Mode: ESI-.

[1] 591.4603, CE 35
104.9952	3
171.1010	3
191.0864	3
195.1378	8	C12H19O2-
221.0030	3
260.9764	3
277.2160	17	C18H29O2-
291.1983	17
292.2018	8
293.2104	4
295.2263	100	C18H31O3-
297.2426	6	C18H33O3-
325.1833	9
387.2143	5
410.1507	4
413.6927	3
455.1417	4
Assignment: Ion formula C36H63O6-; adduct and structure open. Retention time: 1.9 min.

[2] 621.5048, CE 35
299.2576	100	C18H35O3-
319.2247	7
321.2398	6
621.5047	70	C36H70NaO6- precursor
Assignment: Ion formula C36H70NaO6-; adduct and structure open. This ion alone may not settle the call. Retention time: 2.1 min.

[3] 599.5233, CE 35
299.2577	100	C18H35O3-
Assignment: Ion formula C36H71O6-; adduct and structure open. Likely class: Fatty Acyls. Retention time: 2.1 min.

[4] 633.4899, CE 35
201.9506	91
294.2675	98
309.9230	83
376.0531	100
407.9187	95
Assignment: No confident match or formula. Retention time: 2.3 min.

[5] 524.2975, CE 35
78.9586	12	O3P-
119.0232	6
151.0465	6
152.9951	100	C3H6O5P-
159.9176	7
302.7291	6
355.1535	7	C14H28O8P- loss of C10H19NO
392.8279	7
437.2659	85	C21H42O7P- loss of C3H5NO2
524.2978	59	C24H47NO9P- precursor
Assignment: Ion formula C24H47NO9P-; adduct and structure open. Likely class: Glycerophospholipids. Retention time: 2.4 min.

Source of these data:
Species: Homo sapiens
Instrument: Obitrap ID-X Tribrid
Sample metadata: time: 2-10 days (fresh, pre-placement); method: HILIC, negative ESI, metabolomics; decomposition stage: Fresh; material: tibial bone; clinical group: deceased body donor
Data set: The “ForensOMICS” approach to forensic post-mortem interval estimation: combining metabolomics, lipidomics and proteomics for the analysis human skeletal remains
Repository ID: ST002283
